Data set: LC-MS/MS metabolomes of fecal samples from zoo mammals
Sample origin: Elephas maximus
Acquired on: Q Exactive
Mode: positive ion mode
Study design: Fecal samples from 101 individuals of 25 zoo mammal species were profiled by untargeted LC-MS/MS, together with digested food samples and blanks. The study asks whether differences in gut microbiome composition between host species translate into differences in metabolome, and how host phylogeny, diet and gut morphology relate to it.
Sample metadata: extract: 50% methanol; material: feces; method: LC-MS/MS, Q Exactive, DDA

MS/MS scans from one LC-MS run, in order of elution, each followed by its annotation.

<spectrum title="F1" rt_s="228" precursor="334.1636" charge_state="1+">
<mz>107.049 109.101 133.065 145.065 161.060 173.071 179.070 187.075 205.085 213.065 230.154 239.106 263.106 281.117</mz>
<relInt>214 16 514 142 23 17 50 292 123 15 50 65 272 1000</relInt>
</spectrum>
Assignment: Composition C18H24NO5+; not identified further. Estimated probability 1.00.
Assigned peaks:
  107.049 C7H7O+
  133.065 C9H9O+
  145.065 C10H9O+
  179.070 C10H11O3+
  187.075 C12H11O2+
  205.085 C12H13O3+
  230.154 C15H20NO+
  239.106 C16H15O2+
  263.106 C18H15O2+
  281.117 C18H17O3+

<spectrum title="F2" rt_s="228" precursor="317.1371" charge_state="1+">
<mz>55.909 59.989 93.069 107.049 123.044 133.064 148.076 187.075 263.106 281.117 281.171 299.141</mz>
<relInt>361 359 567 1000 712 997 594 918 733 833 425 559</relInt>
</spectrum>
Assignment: Composition C18H21O5+; not identified further. Estimated probability 0.98.
Assigned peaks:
  93.069 C7H9+
  107.049 C7H7O+
  123.044 C7H7O2+
  133.064 C9H9O+
  187.075 C12H11O2+
  263.106 C18H15O2+
  281.117 C18H17O3+

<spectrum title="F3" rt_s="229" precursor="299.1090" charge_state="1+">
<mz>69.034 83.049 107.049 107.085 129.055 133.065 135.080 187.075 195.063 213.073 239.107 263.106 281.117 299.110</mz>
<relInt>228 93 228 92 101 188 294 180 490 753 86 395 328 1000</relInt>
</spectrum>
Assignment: C12H20NaO7+; most likely C12H20O7 as [M+Na]+. No structure assigned. Estimated probability 0.98.
Chance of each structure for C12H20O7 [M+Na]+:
  3R-[3R-(3R-Hydroxybutyryloxy)-butyryloxy)buteric acid, CC(O)CC(=O)OC(C)CC(=O)OC(C)CC(=O)O 0.44
  2-[3-(4-hydroxybutanoyloxy)butanoyloxy]butanoic acid, CCC(OC(=O)CC(C)OC(=O)CCCO)C(=O)O 0.04
  other 0.52
Assigned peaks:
  69.034 C4H5O+
  83.049 C5H7O+
  107.049 C7H7O+
  107.085 C8H11+
  129.055 C6H9O3+
  133.065 C9H9O+
  135.080 C9H11O+
  195.063 C8H12NaO4+
  213.073 C8H14NaO5+
  299.110 C12H20NaO7+ precursor

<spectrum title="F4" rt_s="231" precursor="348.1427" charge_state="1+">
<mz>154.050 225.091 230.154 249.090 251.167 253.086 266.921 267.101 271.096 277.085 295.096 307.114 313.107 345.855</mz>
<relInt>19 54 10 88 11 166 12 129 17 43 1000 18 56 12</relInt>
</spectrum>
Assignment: Composition C18H22NO6+; not identified further. Estimated probability 0.99.
Assigned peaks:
  225.091 C15H13O2+
  249.090 C17H13O2+
  253.086 C16H13O3+
  267.101 C17H15O3+
  277.085 C18H13O3+
  295.096 C18H15O4+
  313.107 C18H17O5+

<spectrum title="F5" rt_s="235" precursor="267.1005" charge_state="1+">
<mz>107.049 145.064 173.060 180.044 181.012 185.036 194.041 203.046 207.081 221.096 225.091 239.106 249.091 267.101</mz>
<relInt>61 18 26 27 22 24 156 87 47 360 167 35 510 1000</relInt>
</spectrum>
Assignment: Composition C17H15O3+; not identified further. Estimated probability 1.00.
Assigned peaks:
  107.049 C7H7O+
  173.060 C11H9O2+
  207.081 C15H11O+
  221.096 C16H13O+
  225.091 C15H13O2+
  239.106 C16H15O2+
  249.091 C17H13O2+
  267.101 C17H15O3+ precursor

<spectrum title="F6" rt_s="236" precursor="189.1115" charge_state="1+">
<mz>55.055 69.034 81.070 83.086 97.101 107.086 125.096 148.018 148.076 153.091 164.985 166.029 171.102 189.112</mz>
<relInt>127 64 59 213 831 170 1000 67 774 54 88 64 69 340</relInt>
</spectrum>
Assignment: C9H17O4+; most likely C9H16O4 as [M+H]+. No structure assigned. Class: Fatty Acyls. Estimated probability 0.93.
Chance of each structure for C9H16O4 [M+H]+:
  Azelaic acid, O=C(O)CCCCCCCC(=O)O 0.49
  3-ethylheptanedioic acid, CCC(CCCC(=O)O)CC(=O)O 0.03
  3,4-dimethylheptanedioic acid, CC(CCC(=O)O)C(C)CC(=O)O 0.03
  other 0.45
Assigned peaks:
  55.055 C4H7+
  69.034 C4H5O+
  81.070 C6H9+
  83.086 C6H11+
  97.101 C7H13+
  107.086 C8H11+
  125.096 C8H13O+
  153.091 C9H13O2+
  171.102 C9H15O3+
  189.112 C9H17O4+ precursor

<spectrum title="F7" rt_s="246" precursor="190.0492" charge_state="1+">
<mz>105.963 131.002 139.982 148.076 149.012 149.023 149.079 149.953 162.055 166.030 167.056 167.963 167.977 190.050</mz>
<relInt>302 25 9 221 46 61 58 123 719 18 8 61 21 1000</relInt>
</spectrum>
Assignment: C10H8NO3+; most likely C10H7NO3 as [M+H]+. No structure assigned. Estimated probability 0.96.
Chance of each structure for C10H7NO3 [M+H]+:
  Kynurenic acid, O=C(O)c1cc(=O)c2ccccc2[nH]1 0.30
  8-hydroxy-2-quinolinecarboxylic acid, O=C(O)c1ccc2cccc(O)c2n1 0.07
  other 0.63
Assigned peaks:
  149.023 C8H5O3+
  162.055 C9H8NO2+
  190.050 C10H8NO3+ precursor

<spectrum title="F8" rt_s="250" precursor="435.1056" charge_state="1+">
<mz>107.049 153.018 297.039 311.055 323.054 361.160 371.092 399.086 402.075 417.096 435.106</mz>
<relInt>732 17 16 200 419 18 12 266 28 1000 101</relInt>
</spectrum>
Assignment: Composition C24H19O8+; not identified further. Estimated probability 1.00.
Assigned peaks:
  107.049 C7H7O+
  311.055 C17H11O6+
  323.054 C18H11O6+
  399.086 C24H15O6+
  417.096 C24H17O7+
  435.106 C24H19O8+ precursor

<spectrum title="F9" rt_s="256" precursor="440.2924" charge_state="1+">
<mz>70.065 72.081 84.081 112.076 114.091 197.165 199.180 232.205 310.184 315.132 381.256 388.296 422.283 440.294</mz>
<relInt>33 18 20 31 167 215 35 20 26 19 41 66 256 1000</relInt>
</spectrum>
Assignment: Composition C23H42N3O3S+; not identified further. Estimated probability 0.90.
Assigned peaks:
  70.065 C4H8N+
  72.081 C4H10N+
  84.081 C5H10N+
  112.076 C6H10NO+
  114.091 C6H12NO+
  197.165 C11H21N2O+
  199.180 C11H23N2O+
  232.205 C16H26N+
  310.184 C17H28NO2S+
  381.256 C21H37N2O2S+
  388.296 C23H38N3O2+
  422.283 C23H40N3O2S+
  440.294 C23H42N3O3S+ precursor

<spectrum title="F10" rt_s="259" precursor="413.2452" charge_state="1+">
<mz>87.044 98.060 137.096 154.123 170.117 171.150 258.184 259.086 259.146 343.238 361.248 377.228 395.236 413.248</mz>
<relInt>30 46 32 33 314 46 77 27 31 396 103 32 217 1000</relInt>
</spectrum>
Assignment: Formula C21H36N2O4S ([M+H]+), rings plus double bonds: 5. No structure assigned.
Assigned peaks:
  87.044 C4H7O2+
  98.060 C5H8NO+
  137.096 C9H13O+
  154.123 C9H16NO+
  170.117 C9H16NO2+
  171.150 C9H19N2O+
  258.184 C17H24NO+
  343.238 C21H31N2O2+
  361.248 C21H33N2O3+
  395.236 C21H35N2O3S+
  413.248 C21H37N2O4S+ precursor

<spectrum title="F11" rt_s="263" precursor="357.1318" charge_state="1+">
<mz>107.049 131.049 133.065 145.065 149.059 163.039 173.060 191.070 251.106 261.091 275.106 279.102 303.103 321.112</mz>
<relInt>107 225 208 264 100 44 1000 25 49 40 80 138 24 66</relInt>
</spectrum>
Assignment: Composition C20H21O6+; not identified further. Estimated probability 1.00.
Assigned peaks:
  107.049 C7H7O+
  131.049 C9H7O+
  133.065 C9H9O+
  145.065 C10H9O+
  149.059 C9H9O2+
  163.039 C9H7O3+
  173.060 C11H9O2+
  251.106 C17H15O2+
  275.106 C19H15O2+
  279.102 C18H15O3+
  321.112 C20H17O4+

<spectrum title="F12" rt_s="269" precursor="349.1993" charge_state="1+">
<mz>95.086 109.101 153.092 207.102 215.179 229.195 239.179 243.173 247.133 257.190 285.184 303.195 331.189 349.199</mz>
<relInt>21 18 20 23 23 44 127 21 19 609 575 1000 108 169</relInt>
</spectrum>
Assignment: C20H29O5+; most likely C20H28O5 as [M+H]+. No structure assigned. Estimated probability 0.97.
Chance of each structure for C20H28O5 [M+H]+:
  Gibberellin A53, C=C1CC23CC1(O)CCC2C1(C)CCCC(C)(C(=O)O)C1C3C(=O)O 0.14
  C=C1C(=O)OC23CCC4C(C)(C(=O)O)CCCC4(C)C2CCC1(O)C3 0.09
  other 0.77
Assigned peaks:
  229.195 C17H25+
  239.179 C18H23+
  257.190 C18H25O+
  285.184 C19H25O2+
  303.195 C19H27O3+
  349.199 C20H29O5+ precursor
